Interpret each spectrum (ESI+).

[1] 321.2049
{81.0698|113 "C6H9+",95.0854|217 "C7H11+",107.0855|210 "C8H11+",109.1012|153 "C8H13+",119.0855|113 "C9H11+",121.1011|137 "C9H13+",123.1168|125 "C9H15+ (loss of C10H14O4)",133.1009|106 "C10H13+ (loss of C9H16O4)",135.1168|134 "C10H15+ (loss of C9H14O4)",145.1011|102 "C11H13+ (loss of C8H16O4)",147.1168|136 "C11H15+ (loss of C8H14O4)",171.1381|204 "C10H19O2+ (loss of C9H10O2)",257.1898|249 "C18H25O+ (loss of CH2O2 + H2O)",261.1841|103 "C17H25O2+ (loss of C2H4O2)",275.1437|106,275.1996|297 "C18H27O2+ (loss of CH2O2)",285.1843|279 "C19H25O2+ (loss of 2 H2O)",303.1393|351,303.1574|104,303.1942|468 "C19H27O3+ (loss of H2O)",303.2308|133,321.2036|1000 "precursor"}
Identity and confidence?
Ion formula C19H29O4+; adduct and structure open. Estimated probability 1.00. Retention 1062 s.

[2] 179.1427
{81.0700|75 "C6H9+ (loss of C6H10O)",93.0698|41 "C7H9+ (loss of C5H10O)",95.0855|107 "C7H11+ (loss of C5H8O)",97.0648|111 "C6H9O+ (loss of C6H10)",105.0699|62 "C8H9+ (loss of C4H10O)",107.0855|84 "C8H11+ (loss of C4H8O)",109.0648|161 "C7H9O+ (loss of C5H10)",109.1012|111 "C8H13+ (loss of C4H6O)",119.0855|154 "C9H11+ (loss of C3H8O)",121.0648|35 "C8H9O+ (loss of C4H10)",121.1011|107 "C9H13+ (loss of C3H6O)",123.0804|73 "C8H11O+ (loss of C4H8)",123.1167|80 "C9H15+ (loss of C3H4O)",133.0646|37,133.1011|196 "C10H13+ (loss of C2H6O)",135.1168|80 "C10H15+ (loss of C2H4O)",137.0962|71 "C9H13O+ (loss of C3H6)",137.1325|46 "C10H17+ (loss of C2H2O)",151.1116|70 "C10H15O+ (loss of C2H4)",161.0960|104,161.1324|235 "C12H17+ (loss of H2O)",179.1430|1000 "precursor"}
Best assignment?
Ion formula C12H19O+; adduct and structure open. Estimated probability 1.00. Retention 1067 s.

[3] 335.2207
{69.0699|186 "C5H9+",81.0698|153 "C6H9+",95.0855|206 "C7H11+",97.1012|166 "C7H13+",107.0855|204 "C8H11+",109.1012|160 "C8H13+",119.0854|134 "C9H11+",121.1011|309 "C9H13+",123.1166|186 "C9H15+",133.1011|130 "C10H13+",135.1167|218 "C10H15+",145.1011|170 "C11H13+ (loss of C9H18O4)",159.1166|144 "C12H15+ (loss of C8H16O4)",243.2103|280 "C18H27+ (loss of C2H4O4)",253.1943|153 "C19H25+ (loss of CH6O4)",271.2049|479 "C19H27O+ (loss of CH2O2 + H2O)",289.2157|528 "C19H29O2+ (loss of CH2O2)",299.2000|300 "C20H27O2+ (loss of 2 H2O)",317.1551|353,317.1736|255,317.2097|530 "C20H29O3+ (loss of H2O)",335.2196|1000 "precursor"}
Best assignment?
Ion formula C20H31O4+; adduct and structure open. Estimated probability 0.99. Retention 1071 s.

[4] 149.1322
{69.0699|51 "C5H9+ (loss of C6H8)",70.0873|32,78.0165|30,79.0542|88 "C6H7+ (loss of C5H10)",80.0940|30,81.0698|134 "C6H9+ (loss of C5H8)",84.9597|284,91.0542|73 "C7H7+ (loss of C4H10)",93.0699|335 "C7H9+ (loss of C4H8)",105.0699|37 "C8H9+ (loss of C3H8)",107.0855|390 "C8H11+ (loss of C3H6)",109.0647|58,120.9807|45,121.0284|144,121.0647|292,121.1012|321 "C9H13+ (loss of C2H4)",122.8584|35,131.0491|72,131.0854|72,149.1324|1000 "precursor"}
Which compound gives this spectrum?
Ion formula C11H17+; adduct and structure open. Estimated probability 1.00. Retention 1071 s.
Possible structures for C11H18O [M+H-H2O]+ (probability): 7% undeca-2,4,8-trien-6-ol, CC=CC=CC(O)CC=CCC; 5% 3-[(1S)-4-methylcyclohex-3-en-1-yl]but-2-en-1-ol, CC1=CCC(C(C)=CCO)CC1; 4% C=CC(C)=CCCC(C)(O)C=C (in silico); 84% other

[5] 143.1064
{55.0544|121 "C4H7+ (loss of C4H8O2)",57.0700|163 "C4H9+ (loss of C4H6O2)",59.0493|621 "C3H7O+ (loss of C5H8O)",69.0698|64 "C5H9+ (loss of C3H6O2)",71.0856|133 "C5H11+ (loss of C3H4O2)",73.0648|153 "C4H9O+ (loss of C4H6O)",83.0855|101 "C6H11+ (loss of C2H4O2)",97.1012|1000 "C7H13+ (loss of CH2O2)",101.0596|131 "C5H9O2+ (loss of C3H6)",115.1117|54 "C7H15O+ (loss of CO)",128.0619|126,143.1066|737 "precursor"}
What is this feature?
Ion formula C8H15O2+; adduct and structure open. Estimated probability 1.00. Retention 1073 s.

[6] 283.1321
{81.0700|184 "C6H9+",91.0543|179 "C7H7+ (loss of C11H12O3)",95.0855|171 "C7H11+ (loss of C11H8O3)",109.1011|166 "C8H13+ (loss of C10H6O3)",119.0855|692 "C9H11+ (loss of C9H8O3)",121.1011|155 "C9H13+ (loss of C9H6O3)",143.0854|372 "C11H11+ (loss of C7H8O3)",149.0959|288 "C10H13O+ (loss of C8H6O2)",177.0882|186,209.1326|157 "C16H17+ (loss of C2H2O3)",219.1743|157,221.1323|297 "C17H17+ (loss of CH2O3)",223.1117|199 "C16H15O+ (loss of C2H4O2)",223.1476|272,237.1266|150 "C17H17O+ (loss of CH2O2)",237.1633|281,241.1588|148,265.0859|229,265.1222|201 "C18H17O2+ (loss of H2O)",265.1583|383,265.1787|173,283.1313|1000 "precursor"}
What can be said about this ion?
Ion formula C18H19O3+; adduct and structure open. Estimated probability 0.96. Retention 1079 s.

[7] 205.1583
{69.0699|49 "C5H9+ (loss of C9H12O)",95.0854|56 "C7H11+ (loss of C7H10O)",105.0698|49 "C8H9+ (loss of C6H12O)",107.0855|55 "C8H11+ (loss of C6H10O)",109.1011|55 "C8H13+ (loss of C6H8O)",121.0647|58 "C8H9O+ (loss of C6H12)",121.1011|83 "C9H13+ (loss of C5H8O)",133.1009|49 "C10H13+ (loss of C4H8O)",135.0803|82 "C9H11O+ (loss of C5H10)",135.1167|68 "C10H15+ (loss of C4H6O)",145.1012|130 "C11H13+ (loss of C3H8O)",147.1167|101 "C11H15+ (loss of C3H6O)",149.0959|105 "C10H13O+ (loss of C4H8)",159.1168|95 "C12H15+ (loss of C2H6O)",161.1323|77 "C12H17+ (loss of C2H4O)",163.1118|55 "C11H15O+ (loss of C3H6)",163.1479|58 "C12H19+ (loss of C2H2O)",177.1270|48,177.1633|50 "C13H21+ (loss of CO)",187.1117|100,187.1480|190 "C14H19+ (loss of H2O)",205.1585|1000 "precursor"}
What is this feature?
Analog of b-Caryophyllene oxide (C=C1CCC2OC2(C)CCC2C1CC2(C)C); mass difference -16.0313, -CH4. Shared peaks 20, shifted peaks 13. So [M+H]+ of C14H20O. The scaffold is a hypothesis. Retention 1085 s.

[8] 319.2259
{81.0699|210 "C6H9+",95.0855|225 "C7H11+",107.0855|202 "C8H11+",109.1012|265 "C8H13+",119.0854|193 "C9H11+",121.1011|434 "C9H13+ (loss of C11H18O3)",123.1169|303 "C9H15+ (loss of C11H16O3)",133.1013|175 "C10H13+ (loss of C10H18O3)",135.1167|226 "C10H15+ (loss of C10H16O3)",139.1116|308 "C9H15O+ (loss of C11H16O2)",147.1168|193 "C11H15+ (loss of C9H16O3)",151.0756|205 "C9H11O2+ (loss of C11H20O)",163.1117|221 "C11H15O+ (loss of C9H16O2)",181.1222|271 "C11H17O2+ (loss of C9H14O)",255.1746|192 "C18H23O+ (loss of C2H8O2)",259.1689|232 "C17H23O2+ (loss of C3H8O)",273.1844|287 "C18H25O2+ (loss of C2H6O)",283.1687|200,283.2048|216 "C20H27O+ (loss of 2 H2O)",301.1786|520,301.2155|723 "C20H29O2+ (loss of H2O)",319.2246|1000 "precursor"}
Best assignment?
Ion formula C20H31O3+; adduct and structure open. Estimated probability 1.00. Retention 1085 s.

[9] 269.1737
{81.0699|397 "C6H9+ (loss of C9H16O4)",95.0856|575 "C7H11+ (loss of C8H14O4)",107.0854|344 "C8H11+ (loss of C7H14O4)",109.1012|710 "C8H13+ (loss of C7H12O4)",121.1011|371 "C9H13+ (loss of C6H12O4)",123.1168|415 "C9H15+ (loss of C6H10O4)",163.1481|359 "C12H19+ (loss of C3H6O4)",191.1430|487 "C13H19O+ (loss of C2H6O3)",203.1794|328,209.1326|672,209.1535|549 "C13H21O2+ (loss of C2H4O2)",213.1272|311,219.1382|317 "C14H19O2+ (loss of CH6O2)",223.1481|654,227.1065|386,227.1427|340,237.1481|1000 "C14H21O3+ (loss of CH4O)",241.1587|360,251.1066|492,251.1428|765,251.1635|366 "C15H23O3+ (loss of H2O)",251.1792|443}
What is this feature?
Ion formula C15H25O4+; adduct and structure open. Estimated probability 0.93. Retention 1087 s.
Possible structures for C15H24O4 [M+H]+ (probability): 15% CC(=O)OC1CCC2(C)C(=O)OC(C)CCC2C1C; 11% CC(=O)OC1CCC2(C)OC(=O)C(C)CCC2C1C; 5% CC1CCC2C(C)(C)OC3OC4(C)CCC1C32OO4; 69% other

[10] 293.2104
{81.0699|195 "C6H9+",95.0855|447 "C7H11+ (loss of C11H18O3)",105.0700|186 "C8H9+ (loss of C10H20O3)",107.0856|265 "C8H11+ (loss of C10H18O3)",109.1011|362 "C8H13+ (loss of C10H16O3)",121.1012|344 "C9H13+ (loss of C9H16O3)",123.1169|217 "C9H15+ (loss of C9H14O3)",135.1168|230 "C10H15+ (loss of C8H14O3)",145.1013|213 "C11H13+ (loss of C7H16O3)",147.1169|190 "C11H15+ (loss of C7H14O3)",149.1325|204 "C11H17+ (loss of C7H12O3)",159.1169|212 "C12H15+ (loss of C6H14O3)",173.1328|184 "C13H17+ (loss of C5H12O3)",247.1478|345,247.1688|314 "C16H23O2+ (loss of C2H6O)",247.2055|213 "C17H27O+ (loss of CH2O2)",257.1532|192,257.1896|347 "C18H25O+ (loss of 2 H2O)",275.1432|288,275.1629|447,275.1999|832 "C18H27O2+ (loss of H2O)",293.2101|1000 "precursor"}
Identity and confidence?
Ion formula C18H29O3+; adduct and structure open. Estimated probability 0.99. Retention 1089 s.

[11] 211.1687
{57.0700|243 "C4H9+ (loss of C9H14O2)",69.0699|407 "C5H9+ (loss of C8H14O2)",71.0855|219 "C5H11+ (loss of C8H12O2)",81.0698|314 "C6H9+ (loss of C7H14O2)",83.0855|312 "C6H11+ (loss of C7H12O2)",91.0542|234 "C7H7+ (loss of C6H16O2)",95.0855|460 "C7H11+ (loss of C6H12O2)",97.1010|213 "C7H13+ (loss of C6H10O2)",109.1012|698 "C8H13+ (loss of C5H10O2)",123.1168|339 "C9H15+ (loss of C4H8O2)",127.0751|240 "C7H11O2+ (loss of C6H12)",133.1010|135 "C10H13+ (loss of C3H10O2)",137.0960|191 "C9H13O+ (loss of C4H10O)",137.1325|207 "C10H17+ (loss of C3H6O2)",151.1480|488 "C11H19+ (loss of C2H4O2)",155.0854|256,165.1636|489 "C12H21+ (loss of CH2O2)",169.1008|462,175.1482|256 "C13H19+ (loss of 2 H2O)",183.1165|269,193.1589|306 "C13H21O+ (loss of H2O)",211.1689|1000 "precursor"}
Best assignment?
Ion formula C13H23O2+; adduct and structure open. Estimated probability 1.00. Retention 1106 s.

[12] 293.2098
{81.0698|294 "C6H9+",95.0854|346 "C7H11+ (loss of C11H18O3)",107.0855|241 "C8H11+ (loss of C10H18O3)",109.1011|365 "C8H13+ (loss of C10H16O3)",119.0854|220 "C9H11+ (loss of C9H18O3)",121.1011|254 "C9H13+ (loss of C9H16O3)",123.1168|269 "C9H15+ (loss of C9H14O3)",135.1167|249 "C10H15+ (loss of C8H14O3)",139.0365|197,147.1166|189 "C11H15+ (loss of C7H14O3)",215.1791|219 "C16H23+ (loss of C2H6O3)",229.1948|223 "C17H25+ (loss of CH2O2 + H2O)",233.1322|197,247.1474|223,247.1691|225 "C16H23O2+ (loss of C2H6O)",247.2055|268 "C17H27O+ (loss of CH2O2)",257.1896|217 "C18H25O+ (loss of 2 H2O)",275.0909|485,275.1441|257,275.1643|250,275.1999|791 "C18H27O2+ (loss of H2O)",293.2095|1000 "precursor"}
Annotation?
Ion formula C18H29O3+; adduct and structure open. Estimated probability 0.98. Retention 1110 s.

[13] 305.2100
{81.0699|151 "C6H9+",95.0855|332 "C7H11+",107.0857|162 "C8H11+ (loss of C11H18O3)",109.1012|260 "C8H13+ (loss of C11H16O3)",117.0369|133,119.0855|132 "C9H11+ (loss of C10H18O3)",121.1011|181 "C9H13+ (loss of C10H16O3)",123.1169|184 "C9H15+ (loss of C10H14O3)",133.1011|156 "C10H13+ (loss of C9H16O3)",135.1168|191 "C10H15+ (loss of C9H14O3)",147.1168|158 "C11H15+ (loss of C8H14O3)",149.1326|168 "C11H17+ (loss of C8H12O3)",159.1168|132 "C12H15+ (loss of C7H14O3)",161.1323|131 "C12H17+ (loss of C7H12O3)",169.0794|274,227.1790|189 "C17H23+ (loss of C2H6O3)",241.1947|137 "C18H25+ (loss of CH2O2 + H2O)",259.2055|268 "C18H27O+ (loss of CH2O2)",273.1845|220 "C18H25O2+ (loss of CH4O)",287.1625|205,287.2000|502 "C19H27O2+ (loss of H2O)",305.2096|1000 "precursor"}
What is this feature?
Ion formula C19H29O3+; adduct and structure open. Estimated probability 0.99. Retention 1118 s.

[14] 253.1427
{57.0700|213 "C4H9+ (loss of C10H12O4)",69.0699|115 "C5H9+ (loss of C9H12O4)",81.0699|181 "C6H9+ (loss of C8H12O4)",95.0856|242 "C7H11+ (loss of C7H10O4)",105.0699|221 "C8H9+ (loss of C6H12O4)",107.0855|151 "C8H11+ (loss of C6H10O4)",109.1012|227 "C8H13+ (loss of C6H8O4)",119.0855|627 "C9H11+ (loss of C5H10O4)",121.1012|132 "C9H13+ (loss of C5H8O4)",123.1168|175 "C9H15+ (loss of C5H6O4)",133.1011|187 "C10H13+ (loss of C4H8O4)",135.1168|102 "C10H15+ (loss of C4H6O4)",147.1166|261 "C11H15+ (loss of C3H6O4)",161.1324|131 "C12H17+ (loss of C2H4O4)",165.0546|570 "C9H9O3+ (loss of C5H12O)",175.1482|133 "C13H19+ (loss of CH2O4)",197.1323|111,203.1794|438,221.1171|1000 "C13H17O3+ (loss of CH4O)",235.1329|362 "C14H19O3+ (loss of H2O)",235.1482|185,235.1688|261}
Annotation?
Likely formula C14H20O4 ([M+H]+, ion C14H21O4+). Estimated probability 0.81. Retention 1124 s.

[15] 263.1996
{81.0699|122 "C6H9+ (loss of C11H18O2)",95.0854|211 "C7H11+ (loss of C10H16O2)",107.0854|205 "C8H11+ (loss of C9H16O2)",109.1012|171 "C8H13+ (loss of C9H14O2)",119.0855|114 "C9H11+ (loss of C8H16O2)",121.1011|147 "C9H13+ (loss of C8H14O2)",123.1164|116 "C9H15+ (loss of C8H12O2)",133.1011|166 "C10H13+ (loss of C7H14O2)",135.1169|151 "C10H15+ (loss of C7H12O2)",147.1165|138 "C11H15+ (loss of C6H12O2)",149.1323|146 "C11H17+ (loss of C6H10O2)",161.1323|153 "C12H17+ (loss of C5H10O2)",175.1481|117 "C13H19+ (loss of C4H8O2)",189.1636|124 "C14H21+ (loss of C3H6O2)",203.1793|274 "C15H23+ (loss of C2H4O2)",217.1584|114 "C15H21O+ (loss of C2H6O)",217.1949|134 "C16H25+ (loss of CH2O2)",227.1792|163 "C17H23+ (loss of 2 H2O)",235.1113|139,245.1529|233,245.1895|419 "C17H25O+ (loss of H2O)",263.1997|1000 "precursor"}
Best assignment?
Ion formula C17H27O2+; adduct and structure open. Estimated probability 0.99. Retention 1127 s.

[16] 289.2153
{95.0854|144 "C7H11+ (loss of C12H18O2)",109.1012|143 "C8H13+ (loss of C11H16O2)",119.0855|89 "C9H11+ (loss of C10H18O2)",121.1011|118 "C9H13+ (loss of C10H16O2)",133.1010|95 "C10H13+ (loss of C9H16O2)",135.1168|106 "C10H15+ (loss of C9H14O2)",147.1166|119 "C11H15+ (loss of C8H14O2)",159.1168|112 "C12H15+ (loss of C7H14O2)",173.1324|91 "C13H17+ (loss of C6H12O2)",187.1483|91 "C14H19+ (loss of C5H10O2)",201.1637|108 "C15H21+ (loss of C4H8O2)",213.1632|140 "C16H21+ (loss of C3H8O2)",229.1585|126 "C16H21O+ (loss of C3H8O)",229.1945|118 "C17H25+ (loss of C2H4O2)",243.1739|559 "C17H23O+ (loss of C2H6O)",243.2104|117 "C18H27+ (loss of CH2O2)",257.1526|140,259.1686|129 "C17H23O2+ (loss of C2H6)",271.1688|431,271.2048|374 "C19H27O+ (loss of H2O)",275.1644|131,289.2154|1000 "precursor"}
Identity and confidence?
Ion formula C19H29O2+; adduct and structure open. Estimated probability 1.00. Retention 1128 s.

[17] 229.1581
{81.0699|79 "C6H9+ (loss of C10H12O)",83.0853|56 "C6H11+ (loss of C10H10O)",95.0854|67 "C7H11+ (loss of C9H10O)",121.0647|121 "C8H9O+ (loss of C8H12)",145.1010|76 "C11H13+ (loss of C5H8O)",147.0802|580 "C10H11O+ (loss of C6H10)",159.0806|79 "C11H11O+ (loss of C5H10)",159.1168|102 "C12H15+ (loss of C4H6O)",169.1010|56 "C13H13+ (loss of C3H8O)",171.1167|45 "C13H15+ (loss of C3H6O)",173.0960|259 "C12H13O+ (loss of C4H8)",173.1325|99 "C13H17+ (loss of C3H4O)",183.1164|75 "C14H15+ (loss of C2H6O)",185.1327|56 "C14H17+ (loss of C2H4O)",187.1117|62 "C13H15O+ (loss of C3H6)",187.1480|85 "C14H19+ (loss of C2H2O)",199.1479|49 "C15H19+ (loss of CH2O)",201.1271|53 "C14H17O+ (loss of C2H4)",201.1633|62 "C15H21+ (loss of CO)",211.1118|63,211.1478|141 "C16H19+ (loss of H2O)",229.1584|1000 "precursor"}
What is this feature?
Ion formula C16H21O+; adduct and structure open. Estimated probability 1.00. Retention 1133 s.

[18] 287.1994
{95.0854|113 "C7H11+ (loss of C12H16O2)",107.0855|88 "C8H11+ (loss of C11H16O2)",109.1011|92 "C8H13+ (loss of C11H14O2)",121.1010|71 "C9H13+ (loss of C10H14O2)",133.1010|68 "C10H13+ (loss of C9H14O2)",145.1011|83 "C11H13+ (loss of C8H14O2)",147.1168|100 "C11H15+ (loss of C8H12O2)",159.1167|106 "C12H15+ (loss of C7H12O2)",173.1323|87 "C13H17+ (loss of C6H10O2)",185.1323|91 "C14H17+ (loss of C5H10O2)",199.1480|78 "C15H19+ (loss of C4H8O2)",213.1631|68 "C16H21+ (loss of C3H6O2)",227.1431|113 "C16H19O+ (loss of C3H8O)",227.1790|128 "C17H23+ (loss of C2H4O2)",241.1581|124 "C17H21O+ (loss of C2H6O)",241.1949|169 "C18H25+ (loss of CH2O2)",259.1686|275 "C17H23O2+ (loss of C2H4)",269.1530|273,269.1895|215 "C19H25O+ (loss of H2O)",269.2257|96,273.1479|218,287.1997|1000 "precursor"}
Identity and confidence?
Ion formula C19H27O2+; adduct and structure open. Estimated probability 0.99. Retention 1135 s.

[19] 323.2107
{57.0700|280 "C4H9+",62.9818|111,69.0698|49 "C5H9+",81.0698|62 "C6H9+",83.0854|60 "C6H11+",91.0542|1000 "C7H7+",95.0854|68 "C7H11+",106.0650|75 "C7H8N+",109.1012|80 "C8H13+",115.0389|153,120.0805|77 "C8H10N+",121.1011|49 "C9H13+",181.1010|142 "C14H13+ (loss of C7H14N2O)",189.1636|47 "C14H21+ (loss of C7H6N2O)",198.1277|660 "C14H16N+ (loss of C7H11NO)",207.1015|108,239.1275|49,291.1937|51,305.1535|110,305.1894|60,305.2099|65,323.2154|259 "precursor"}
Best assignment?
Likely formula C21H26N2O ([M+H]+, ion C21H27N2O+). Estimated probability 0.96. Retention 1140 s.
Possible structures for C21H26N2O [M+H]+ (probability): 42% 3-Cyclohexyl-1,1-dibenzylurea, O=C(NC1CCCCC1)N(Cc1ccccc1)Cc1ccccc1; 4% CCC(=O)N(c1ccccc1)C1CCN(Cc2ccccc2)CC1; 54% other

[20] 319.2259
{69.0697|111 "C5H9+",81.0698|164 "C6H9+",95.0854|252 "C7H11+",107.0855|155 "C8H11+",109.1012|263 "C8H13+",119.0854|113 "C9H11+",121.1009|161 "C9H13+ (loss of C11H18O3)",123.1169|148 "C9H15+ (loss of C11H16O3)",133.1010|133 "C10H13+ (loss of C10H18O3)",135.1168|142 "C10H15+ (loss of C10H16O3)",147.1168|154 "C11H15+ (loss of C9H16O3)",149.1323|149 "C11H17+ (loss of C9H14O3)",161.1323|123 "C12H17+ (loss of C8H14O3)",259.2052|117,261.1837|149,273.2209|164 "C19H29O+ (loss of CH2O2)",275.0062|127,283.2057|189 "C20H27O+ (loss of 2 H2O)",287.1990|115,301.1781|185,301.2161|453 "C20H29O2+ (loss of H2O)",319.2244|1000 "precursor"}
Identity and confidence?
Level 3: related to the [M+H-H2O]+ ion of 12,15-dihydroxy-7-methyl-8-oxabicyclo[11.3.0]hexadeca-2,10-dien-9-one, CC1CCCC=CC2CC(O)CC2C(O)C=CC(=O)O1, with +C4H8 (+56.0626 Da). (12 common, 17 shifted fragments) That gives C20H31O3+. Treat the relationship as a lead only. Retention 1141 s.

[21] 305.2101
{81.0698|136 "C6H9+",95.0855|210 "C7H11+",107.0854|122 "C8H11+ (loss of C11H18O3)",109.1012|229 "C8H13+ (loss of C11H16O3)",121.1010|164 "C9H13+ (loss of C10H16O3)",123.1167|153 "C9H15+ (loss of C10H14O3)",133.1013|87 "C10H13+ (loss of C9H16O3)",135.1168|158 "C10H15+ (loss of C9H14O3)",137.1324|88 "C10H17+ (loss of C9H12O3)",147.1170|111 "C11H15+ (loss of C8H14O3)",149.1324|140 "C11H17+ (loss of C8H12O3)",159.1167|96 "C12H15+ (loss of C7H14O3)",161.1326|90 "C12H17+ (loss of C7H12O3)",241.1943|109 "C18H25+ (loss of CH2O2 + H2O)",245.1897|131 "C17H25O+ (loss of C2H4O2)",259.2053|159 "C18H27O+ (loss of CH2O2)",269.1895|90 "C19H25O+ (loss of 2 H2O)",273.1835|158 "C18H25O2+ (loss of CH4O)",287.1629|105,287.1998|402 "C19H27O2+ (loss of H2O)",287.2361|139,305.2092|1000 "precursor"}
Best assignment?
Tentative composition C19H29O3+. Estimated probability 0.78. Retention 1146 s.

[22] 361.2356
{81.0699|59 "C6H9+",93.0701|46 "C7H9+",95.0856|80 "C7H11+",107.0856|45 "C8H11+",109.1010|65 "C8H13+",119.0856|66 "C9H11+",121.1013|77 "C9H13+",129.0184|51 "C5H5O4+",133.1013|66 "C10H13+",135.1171|52 "C10H15+",147.1171|57 "C11H15+",159.1172|47 "C12H15+",161.1330|48 "C12H17+",173.1330|47 "C13H17+ (loss of C9H16O4)",269.3031|49,301.2156|123 "C20H29O2+ (loss of C2H4O2)",315.2314|79 "C21H31O2+ (loss of CH2O2)",325.2162|73 "C22H29O2+ (loss of 2 H2O)",343.1893|46,343.2254|177 "C22H31O3+ (loss of H2O)",343.2634|53,361.2353|1000 "precursor"}
Best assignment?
Tentative composition C22H33O4+. Another ion of the same compound would help confirm this. Estimated probability 0.80. Retention 1150 s.

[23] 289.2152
{81.0698|111 "C6H9+",95.0854|200 "C7H11+ (loss of C12H18O2)",107.0854|98 "C8H11+ (loss of C11H18O2)",109.1011|154 "C8H13+ (loss of C11H16O2)",121.1011|102 "C9H13+ (loss of C10H16O2)",135.1166|178 "C10H15+ (loss of C9H14O2)",145.1012|106 "C11H13+ (loss of C8H16O2)",147.1166|130 "C11H15+ (loss of C8H14O2)",149.1324|104 "C11H17+ (loss of C8H12O2)",159.1167|145 "C12H15+ (loss of C7H14O2)",161.1321|100 "C12H17+ (loss of C7H12O2)",187.1483|103 "C14H19+ (loss of C5H10O2)",189.0910|233 "C12H13O2+ (loss of C7H16)",201.0894|113,229.1587|104 "C16H21O+ (loss of C3H8O)",229.1950|184 "C17H25+ (loss of C2H4O2)",243.1740|118 "C17H23O+ (loss of C2H6O)",243.2105|179 "C18H27+ (loss of CH2O2)",253.1587|129,271.1685|346,271.2050|392 "C19H27O+ (loss of H2O)",289.2153|1000 "precursor"}
Best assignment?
Ion formula C19H29O2+; adduct and structure open. Estimated probability 1.00. Retention 1151 s.

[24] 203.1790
{69.0698|31 "C5H9+ (loss of C10H14)",81.0698|65 "C6H9+ (loss of C9H14)",95.0855|156 "C7H11+ (loss of C8H12)",105.0698|74 "C8H9+ (loss of C7H14)",107.0855|103 "C8H11+ (loss of C7H12)",109.1011|86 "C8H13+ (loss of C7H10)",119.0854|131 "C9H11+ (loss of C6H12)",121.1011|70 "C9H13+ (loss of C6H10)",123.1167|27 "C9H15+ (loss of C6H8)",133.1011|179 "C10H13+ (loss of C5H10)",143.0853|34,145.1012|32 "C11H13+ (loss of C4H10)",147.1167|315 "C11H15+ (loss of C4H8)",157.1010|88,159.1168|66 "C12H15+ (loss of C3H8)",161.0958|85,161.1323|126 "C12H17+ (loss of C3H6)",175.1116|45,175.1479|58 "C13H19+ (loss of C2H4)",185.0959|47,185.1323|82,203.1792|1000 "precursor"}
What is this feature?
Ion formula C15H23+; adduct and structure open. Estimated probability 1.00. Retention 1153 s.

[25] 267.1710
{57.0700|47 "C4H9+",81.0698|40 "C6H9+ (loss of C6H19O4P)",95.0855|77 "C7H11+ (loss of C5H17O4P)",98.9842|1000 "H4O4P+ (loss of C12H24)",109.1012|61 "C8H13+ (loss of C4H15O4P)",123.1167|52 "C9H15+ (loss of C3H13O4P)",155.0468|61 "C4H12O4P+ (loss of C8H16)",217.1951|44,249.1624|54 "C12H26O3P+ (loss of H2O)",249.1841|69}
Identity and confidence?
Likely formula C12H27O4P ([M+H]+, ion C12H28O4P+). Class: Organic phosphoric acids and derivatives. Estimated probability 0.98. Retention 1154 s.
Possible structures for C12H27O4P [M+H]+ (probability): 28% Tributyl phosphate, CCCCOP(=O)(OCCCC)OCCCC; 3% Triisobutyl phosphate, CC(C)COP(=O)(OCC(C)C)OCC(C)C; 69% other

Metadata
Mass spectrometer: Q Exactive HF
Run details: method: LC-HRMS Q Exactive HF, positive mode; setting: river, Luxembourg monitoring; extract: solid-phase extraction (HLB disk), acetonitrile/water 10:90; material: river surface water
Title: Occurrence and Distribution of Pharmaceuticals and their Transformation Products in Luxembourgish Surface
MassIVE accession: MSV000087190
